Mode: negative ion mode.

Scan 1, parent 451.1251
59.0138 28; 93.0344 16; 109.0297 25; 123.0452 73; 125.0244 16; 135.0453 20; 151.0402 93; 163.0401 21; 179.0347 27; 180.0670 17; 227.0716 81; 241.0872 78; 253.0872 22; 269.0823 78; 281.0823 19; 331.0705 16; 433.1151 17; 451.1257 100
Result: Ion formula C21H23O11-; adduct and structure open. Energy setting: 27.5.

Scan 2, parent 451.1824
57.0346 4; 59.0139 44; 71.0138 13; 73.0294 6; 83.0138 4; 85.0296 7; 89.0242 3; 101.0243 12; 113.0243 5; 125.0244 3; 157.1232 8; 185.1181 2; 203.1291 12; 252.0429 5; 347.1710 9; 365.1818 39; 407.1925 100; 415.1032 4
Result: Ion formula C19H31O12-; adduct and structure open. Energy setting: 27.5.

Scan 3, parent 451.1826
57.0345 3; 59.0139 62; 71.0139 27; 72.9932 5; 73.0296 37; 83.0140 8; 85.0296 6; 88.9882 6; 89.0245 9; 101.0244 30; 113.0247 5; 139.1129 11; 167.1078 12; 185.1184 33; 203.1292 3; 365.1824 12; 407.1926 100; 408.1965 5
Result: Ion formula C19H31O12-; adduct and structure open. Energy setting: 27.5.

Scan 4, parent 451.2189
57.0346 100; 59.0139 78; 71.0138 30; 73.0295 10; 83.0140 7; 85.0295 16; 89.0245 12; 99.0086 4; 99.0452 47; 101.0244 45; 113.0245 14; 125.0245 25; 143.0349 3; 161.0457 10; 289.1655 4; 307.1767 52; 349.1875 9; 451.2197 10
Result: Ion formula C20H35O11-; adduct and structure open. Class: Saccharolipids. Energy setting: 27.5.

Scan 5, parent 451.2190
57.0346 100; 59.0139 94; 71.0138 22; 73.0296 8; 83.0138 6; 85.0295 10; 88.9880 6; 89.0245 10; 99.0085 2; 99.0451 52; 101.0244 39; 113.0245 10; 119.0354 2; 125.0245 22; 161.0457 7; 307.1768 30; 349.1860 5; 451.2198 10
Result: Ion formula C20H35O11-; adduct and structure open. Class: Saccharolipids. Energy setting: 27.5.

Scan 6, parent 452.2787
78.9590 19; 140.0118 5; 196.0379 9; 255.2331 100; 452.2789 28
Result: Lipid: LPE 16:0 (C21H44NO7P, [M-H]-). The spectrum gives chain length, not branching or attachment site. Energy setting: 27.5.

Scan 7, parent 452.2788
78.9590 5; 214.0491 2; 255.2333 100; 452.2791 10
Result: Lipid: LPE 16:0 (C21H44NO7P, [M-H]-). Energy setting: 27.5.

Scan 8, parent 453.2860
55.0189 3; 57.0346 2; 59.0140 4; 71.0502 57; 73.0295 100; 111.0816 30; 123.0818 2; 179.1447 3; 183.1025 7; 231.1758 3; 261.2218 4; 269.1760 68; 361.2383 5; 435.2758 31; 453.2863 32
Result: Ion C25H41O7-, likely [M-H]- of C25H42O7; structure open. Energy setting: 27.5.

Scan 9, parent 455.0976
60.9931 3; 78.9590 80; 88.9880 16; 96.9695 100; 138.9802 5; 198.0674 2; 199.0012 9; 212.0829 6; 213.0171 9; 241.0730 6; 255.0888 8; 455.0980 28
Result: C17H21N4O9P, seen as [M-H]-. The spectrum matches flavin mononucleotide, Cc1cc2nc3c(=O)[nH]c(=O)nc-3n(CC(O)C(O)C(O)COP(=O)(O)O)c2cc1C (MSI level 2). No standard was run, so an isomer is possible. Belongs to Nucleosides, nucleotides, and analogues > Flavin nucleotides. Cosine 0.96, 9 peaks. Energy setting: 27.5.

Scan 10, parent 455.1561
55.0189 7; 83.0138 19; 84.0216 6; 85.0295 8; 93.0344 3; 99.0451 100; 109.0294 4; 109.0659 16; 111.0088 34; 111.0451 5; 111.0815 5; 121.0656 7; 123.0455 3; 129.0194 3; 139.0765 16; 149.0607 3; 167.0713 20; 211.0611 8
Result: Ion C21H27O11-, likely [M-H]- of C21H28O11; structure open. Energy setting: 27.5.

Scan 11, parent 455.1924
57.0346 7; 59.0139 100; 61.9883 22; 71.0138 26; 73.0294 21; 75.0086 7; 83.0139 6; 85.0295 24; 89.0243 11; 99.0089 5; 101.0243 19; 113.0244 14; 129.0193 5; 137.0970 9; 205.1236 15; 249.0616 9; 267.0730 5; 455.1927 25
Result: Ion formula C22H31O10-; adduct and structure open. Energy setting: 27.5.

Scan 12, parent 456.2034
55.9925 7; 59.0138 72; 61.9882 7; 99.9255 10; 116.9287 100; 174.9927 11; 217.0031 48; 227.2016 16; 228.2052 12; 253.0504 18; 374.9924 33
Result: Not annotated. Energy setting: 27.5.

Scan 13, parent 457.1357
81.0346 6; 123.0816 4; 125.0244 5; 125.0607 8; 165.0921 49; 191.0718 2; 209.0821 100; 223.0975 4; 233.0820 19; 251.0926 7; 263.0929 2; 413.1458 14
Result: Ion C20H25O12-, likely [M-H]- of C20H26O12; structure open. Class: Organooxygen compounds. Energy setting: 27.5.

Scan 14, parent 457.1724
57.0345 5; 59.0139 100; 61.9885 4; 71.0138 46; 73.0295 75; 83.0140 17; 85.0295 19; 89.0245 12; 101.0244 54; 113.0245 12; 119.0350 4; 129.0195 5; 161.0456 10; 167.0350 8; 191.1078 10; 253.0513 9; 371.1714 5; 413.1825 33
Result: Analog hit: Glucopyranoside, 2-phenylethyl 2-O-beta-D-xylopyranosyl- | OCC1OC(OCCc2ccccc2)C(OC2OCC(O)C(O)C2O)C(O)C1O | [M-H]- | delta +42.0106 | +C2H2O. Ion C21H29O11-, neutral C21H30O11. Most simply an acetyl group added, position undetermined. The scaffold is a hypothesis. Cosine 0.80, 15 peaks. Energy setting: 27.5.

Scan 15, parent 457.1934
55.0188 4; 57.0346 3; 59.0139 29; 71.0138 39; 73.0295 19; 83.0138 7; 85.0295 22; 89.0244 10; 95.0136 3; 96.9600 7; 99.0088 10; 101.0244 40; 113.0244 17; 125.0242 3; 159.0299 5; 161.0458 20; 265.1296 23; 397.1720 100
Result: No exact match. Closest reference: Trehalose, OCC1OC(OC2OC(CO)C(O)C(O)C2O)C(O)C(O)C1O ([M+CH3COO]- 401.1301), shifted by +56.0626 (+C4H8). Ion C18H33O13-, neutral C16H30O11. Treat the relationship as a lead only. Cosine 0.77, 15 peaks. Energy setting: 27.5.

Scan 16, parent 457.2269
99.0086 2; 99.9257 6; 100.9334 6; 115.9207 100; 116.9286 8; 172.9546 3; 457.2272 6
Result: Not annotated. Energy setting: 27.5.

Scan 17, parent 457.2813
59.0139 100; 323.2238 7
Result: Ion formula C24H41O8-; adduct and structure open. Energy setting: 27.5.

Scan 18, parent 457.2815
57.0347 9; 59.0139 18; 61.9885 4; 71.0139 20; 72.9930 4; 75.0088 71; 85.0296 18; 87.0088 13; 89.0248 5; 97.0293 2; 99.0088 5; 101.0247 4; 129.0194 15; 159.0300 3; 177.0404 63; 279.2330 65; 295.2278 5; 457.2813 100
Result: Ion formula C24H41O8-; adduct and structure open. Energy setting: 27.5.

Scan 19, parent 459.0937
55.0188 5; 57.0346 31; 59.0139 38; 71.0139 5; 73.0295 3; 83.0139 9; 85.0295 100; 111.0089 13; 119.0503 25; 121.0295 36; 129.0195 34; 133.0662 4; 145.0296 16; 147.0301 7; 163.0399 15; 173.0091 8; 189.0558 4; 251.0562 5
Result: Ion C22H19O11-, likely [M-H]- of C22H20O11; structure open. Energy setting: 27.5.

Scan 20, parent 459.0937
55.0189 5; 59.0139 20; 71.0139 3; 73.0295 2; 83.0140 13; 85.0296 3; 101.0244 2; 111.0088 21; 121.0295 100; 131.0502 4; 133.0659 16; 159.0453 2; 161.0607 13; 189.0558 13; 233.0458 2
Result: Ion formula probably C22H19O11-. Energy setting: 27.5.

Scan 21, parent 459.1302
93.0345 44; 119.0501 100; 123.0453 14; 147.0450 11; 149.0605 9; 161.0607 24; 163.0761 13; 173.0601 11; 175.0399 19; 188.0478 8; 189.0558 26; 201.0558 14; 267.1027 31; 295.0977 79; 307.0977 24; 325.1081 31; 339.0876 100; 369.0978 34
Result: Ion C23H23O10-, likely [M-H]- of C23H24O10; structure open. Energy setting: 27.5.
Candidates for C23H24O10 [M-H]-, with the chance of each: O=C1C=C(c2ccc(O)cc2)C(O)Cc2ccc(O)c(C3OC(CO)C(O)C(O)C3O)c2O1 (in silico) (0.07) | O=C1C=C(c2ccc(O)c(C3OC(CO)C(O)C(O)C3O)c2O)C(Cc2ccc(O)cc2)O1 (in silico) (0.04) | something else (0.89)

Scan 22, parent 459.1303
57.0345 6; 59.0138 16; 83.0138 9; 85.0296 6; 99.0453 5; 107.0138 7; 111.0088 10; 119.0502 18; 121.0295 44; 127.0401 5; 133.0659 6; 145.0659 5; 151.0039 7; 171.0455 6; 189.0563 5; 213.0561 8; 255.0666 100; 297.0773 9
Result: Ion C23H23O10-, likely [M-H]- of C23H24O10; structure open. Class: Flavonoids. Energy setting: 27.5.
Candidates for C23H24O10 [M-H]-, with the chance of each: CCOC(=O)C1OC(Oc2cc(O)c3c(c2)OC(c2ccccc2)CC3=O)C(O)C(O)C1O (in silico) (0.11) | CC(=O)OCC1OC(Oc2cc(O)c3c(c2)OC(c2ccccc2)CC3=O)C(O)C(O)C1O (in silico) (0.08) | something else (0.81)

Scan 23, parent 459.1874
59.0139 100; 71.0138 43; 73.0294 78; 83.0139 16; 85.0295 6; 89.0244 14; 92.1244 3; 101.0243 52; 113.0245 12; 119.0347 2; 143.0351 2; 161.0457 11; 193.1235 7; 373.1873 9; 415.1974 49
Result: Ion C21H31O11-, likely [M-H]- of C21H32O11; structure open. Energy setting: 27.5.

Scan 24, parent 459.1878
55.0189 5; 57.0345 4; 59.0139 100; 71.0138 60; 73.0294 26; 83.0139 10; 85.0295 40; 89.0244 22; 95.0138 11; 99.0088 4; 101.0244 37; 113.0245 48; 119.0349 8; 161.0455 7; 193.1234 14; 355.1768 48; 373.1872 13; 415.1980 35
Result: Ion C21H31O11-, likely [M-H]- of C21H32O11; structure open. Energy setting: 27.5.

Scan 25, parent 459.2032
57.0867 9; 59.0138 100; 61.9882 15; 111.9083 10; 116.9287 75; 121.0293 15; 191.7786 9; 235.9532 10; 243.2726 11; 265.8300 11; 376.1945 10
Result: Unassigned. Energy setting: 27.5.

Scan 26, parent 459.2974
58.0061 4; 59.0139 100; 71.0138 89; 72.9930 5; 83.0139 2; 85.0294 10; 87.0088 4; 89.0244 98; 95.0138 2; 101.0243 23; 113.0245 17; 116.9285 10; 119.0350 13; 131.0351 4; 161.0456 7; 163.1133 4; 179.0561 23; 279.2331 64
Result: Ion formula C24H43O8-; adduct and structure open. Energy setting: 27.5.

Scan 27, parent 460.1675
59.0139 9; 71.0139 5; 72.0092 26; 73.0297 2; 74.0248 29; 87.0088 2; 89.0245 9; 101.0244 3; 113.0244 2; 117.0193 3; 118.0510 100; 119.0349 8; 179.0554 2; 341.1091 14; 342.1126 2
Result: Ion formula probably C16H30NO14-. Energy setting: 27.5.

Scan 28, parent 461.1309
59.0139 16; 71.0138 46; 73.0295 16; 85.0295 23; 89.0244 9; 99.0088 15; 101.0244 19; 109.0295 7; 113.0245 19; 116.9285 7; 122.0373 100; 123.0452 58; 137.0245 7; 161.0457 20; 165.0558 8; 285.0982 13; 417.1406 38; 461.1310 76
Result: Ion C19H25O13-, likely [M-H]- of C19H26O13; structure open. Energy setting: 27.5.

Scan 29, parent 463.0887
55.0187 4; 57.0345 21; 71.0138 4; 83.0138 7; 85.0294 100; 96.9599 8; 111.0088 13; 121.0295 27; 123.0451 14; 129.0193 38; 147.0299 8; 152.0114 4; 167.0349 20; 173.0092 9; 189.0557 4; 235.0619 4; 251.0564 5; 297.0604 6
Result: Ion C21H19O12-, likely [M-H]- of C21H20O12; structure open. Energy setting: 27.5.

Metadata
Organism listed for the study: Glycine max
Mass spectrometer: Q Exactive
Project: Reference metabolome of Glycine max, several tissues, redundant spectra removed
